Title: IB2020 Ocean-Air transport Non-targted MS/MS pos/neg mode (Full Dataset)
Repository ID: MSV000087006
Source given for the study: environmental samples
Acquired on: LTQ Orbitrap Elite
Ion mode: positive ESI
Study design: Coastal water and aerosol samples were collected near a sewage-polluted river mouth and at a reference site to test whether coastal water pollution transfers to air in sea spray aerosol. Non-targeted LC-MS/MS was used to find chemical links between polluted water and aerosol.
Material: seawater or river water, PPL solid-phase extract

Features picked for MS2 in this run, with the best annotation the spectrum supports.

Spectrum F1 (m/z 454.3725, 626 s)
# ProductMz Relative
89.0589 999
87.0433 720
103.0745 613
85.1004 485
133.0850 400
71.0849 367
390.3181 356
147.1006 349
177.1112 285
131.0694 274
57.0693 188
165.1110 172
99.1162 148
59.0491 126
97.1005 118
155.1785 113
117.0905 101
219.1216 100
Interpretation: Ion formula C23H52NO7+; adduct and structure open. Confidence 0.98.
Assigned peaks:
m/z 57.0693 C4H9+
m/z 59.0491 C3H7O+
m/z 71.0849 C5H11+
m/z 85.1004 C6H13+
m/z 87.0433 C4H7O2+
m/z 89.0589 C4H9O2+
m/z 97.1005 C7H13+
m/z 99.1162 C7H15+
m/z 103.0745 C5H11O2+
m/z 117.0905 C6H13O2+
m/z 131.0694 C6H11O3+
m/z 133.0850 C6H13O3+
m/z 147.1006 C7H15O3+
m/z 155.1785 C11H23+
m/z 165.1110 C7H17O4+
m/z 177.1112 C8H17O4+
m/z 219.1216 C10H19O5+
m/z 390.3181 C21H44NO5+

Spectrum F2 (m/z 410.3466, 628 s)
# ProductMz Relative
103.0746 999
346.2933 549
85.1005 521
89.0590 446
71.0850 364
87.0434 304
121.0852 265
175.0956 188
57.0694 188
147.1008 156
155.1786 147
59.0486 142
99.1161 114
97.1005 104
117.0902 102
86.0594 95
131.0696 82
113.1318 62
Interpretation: Ion formula C21H48NO6+; adduct and structure open. Confidence 0.91.
Assigned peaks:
m/z 57.0694 C4H9+
m/z 59.0486 C3H7O+
m/z 71.0850 C5H11+
m/z 85.1005 C6H13+
m/z 87.0434 C4H7O2+
m/z 97.1005 C7H13+
m/z 99.1161 C7H15+
m/z 103.0746 C5H11O2+
m/z 113.1318 C8H17+
m/z 117.0902 C6H13O2+
m/z 121.0852 C5H13O3+
m/z 131.0696 C6H11O3+
m/z 147.1008 C7H15O3+
m/z 155.1786 C11H23+
m/z 175.0956 C8H15O4+
m/z 346.2933 C19H40NO4+

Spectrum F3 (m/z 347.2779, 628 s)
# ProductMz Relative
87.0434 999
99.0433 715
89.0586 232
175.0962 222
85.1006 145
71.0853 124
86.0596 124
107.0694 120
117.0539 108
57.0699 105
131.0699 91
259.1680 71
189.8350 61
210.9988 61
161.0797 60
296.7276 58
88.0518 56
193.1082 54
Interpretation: Ion C19H39O5+, likely [M+H]+ of C19H38O5; structure open. Confidence 0.92.
Assigned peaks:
m/z 57.0699 C4H9+
m/z 71.0853 C5H11+
m/z 85.1006 C6H13+
m/z 87.0434 C4H7O2+
m/z 99.0433 C5H7O2+
m/z 107.0694 C4H11O3+
m/z 117.0539 C5H9O3+
m/z 131.0699 C6H11O3+
m/z 161.0797 C7H13O4+
m/z 175.0962 C8H15O4+

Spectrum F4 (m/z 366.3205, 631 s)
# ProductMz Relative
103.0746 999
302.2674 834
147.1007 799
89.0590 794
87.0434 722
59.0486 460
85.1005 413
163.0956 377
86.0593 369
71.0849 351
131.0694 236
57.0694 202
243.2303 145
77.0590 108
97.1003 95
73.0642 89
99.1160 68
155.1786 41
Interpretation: Ion formula C19H44NO5+; adduct and structure open. Likely class: Organooxygen compounds. Confidence 0.96.
Assigned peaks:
m/z 57.0694 C4H9+
m/z 59.0486 C3H7O+
m/z 71.0849 C5H11+
m/z 73.0642 C4H9O+
m/z 77.0590 C3H9O2+
m/z 85.1005 C6H13+
m/z 87.0434 C4H7O2+
m/z 97.1003 C7H13+
m/z 99.1160 C7H15+
m/z 103.0746 C5H11O2+
m/z 131.0694 C6H11O3+
m/z 147.1007 C7H15O3+
m/z 155.1786 C11H23+
m/z 163.0956 C7H15O4+
m/z 302.2674 C17H36NO3+

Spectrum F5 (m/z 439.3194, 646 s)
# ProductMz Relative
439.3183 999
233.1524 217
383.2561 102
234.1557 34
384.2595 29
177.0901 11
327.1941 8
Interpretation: Ion C29H43O3+, likely [M+H]+ of C29H42O3; structure open. Likely class: Benzene and substituted derivatives. Confidence 0.99.
Ranked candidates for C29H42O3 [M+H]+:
0.30 bis(3,5-ditert-butyl-4-hydroxyphenyl)methanone, CC(C)(C)c1cc(C(=O)c2cc(C(C)(C)C)c(O)c(C(C)(C)C)c2)cc(C(C)(C)C)c1O
0.22 (2,4-ditert-butylphenyl) 3,5-ditert-butyl-4-hydroxybenzoate, CC(C)(C)c1ccc(OC(=O)c2cc(C(C)(C)C)c(O)c(C(C)(C)C)c2)c(C(C)(C)C)c1
0.07 bis(2,6-ditert-butyl-4-hydroxyphenyl)methanone, CC(C)(C)c1cc(O)cc(C(C)(C)C)c1C(=O)c1c(C(C)(C)C)cc(O)cc1C(C)(C)C
0.04 bis(2,5-ditert-butyl-4-hydroxyphenyl)methanone, CC(C)(C)c1cc(C(=O)c2cc(C(C)(C)C)c(O)cc2C(C)(C)C)c(C(C)(C)C)cc1O
0.04 bis(2,3-ditert-butyl-4-hydroxyphenyl)methanone, CC(C)(C)c1c(O)ccc(C(=O)c2ccc(O)c(C(C)(C)C)c2C(C)(C)C)c1C(C)(C)C
0.33 other
Assigned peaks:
m/z 177.0901 C11H13O2+
m/z 233.1524 C15H21O2+
m/z 383.2561 C25H35O3+
m/z 439.3183 precursor

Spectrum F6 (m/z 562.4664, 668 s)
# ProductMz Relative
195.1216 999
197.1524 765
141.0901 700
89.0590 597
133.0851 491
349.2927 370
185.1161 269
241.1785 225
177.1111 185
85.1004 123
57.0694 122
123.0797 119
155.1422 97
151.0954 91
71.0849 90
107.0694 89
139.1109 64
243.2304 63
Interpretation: Ion C31H64NO7+, likely [M+NH4]+ of C31H60O7; structure open. Confidence 0.98.
Assigned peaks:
m/z 57.0694 C4H9+
m/z 71.0849 C5H11+
m/z 85.1004 C6H13+
m/z 107.0694 C4H11O3+
m/z 123.0797 C8H11O+
m/z 139.1109 C9H15O+
m/z 141.0901 C8H13O2+
m/z 151.0954 C6H15O4+
m/z 155.1422 C10H19O+
m/z 185.1161 C10H17O3+
m/z 195.1216 C8H19O5+
m/z 197.1524 C12H21O2+
m/z 241.1785 C14H25O3+
m/z 243.2304 C15H31O2+
m/z 349.2927 C19H41O5+

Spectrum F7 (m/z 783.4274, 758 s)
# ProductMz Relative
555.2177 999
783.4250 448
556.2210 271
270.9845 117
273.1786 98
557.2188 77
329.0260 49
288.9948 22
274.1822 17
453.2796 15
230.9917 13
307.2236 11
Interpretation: No annotation.

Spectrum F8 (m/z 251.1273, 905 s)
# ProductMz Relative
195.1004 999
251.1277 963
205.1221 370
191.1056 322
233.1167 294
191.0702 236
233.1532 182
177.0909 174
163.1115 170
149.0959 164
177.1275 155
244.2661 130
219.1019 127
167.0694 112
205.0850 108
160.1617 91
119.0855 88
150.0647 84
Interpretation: Ion formula C14H19O4+; adduct and structure open. Confidence 0.98.
Assigned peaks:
m/z 119.0855 C9H11+
m/z 149.0959 C10H13O+
m/z 163.1115 C11H15O+
m/z 167.0694 C9H11O3+
m/z 177.0909 C11H13O2+
m/z 191.1056 C12H15O2+
m/z 195.1004 C11H15O3+
m/z 205.0850 C12H13O3+
m/z 205.1221 C13H17O2+
m/z 233.1167 C14H17O3+
m/z 251.1277 precursor
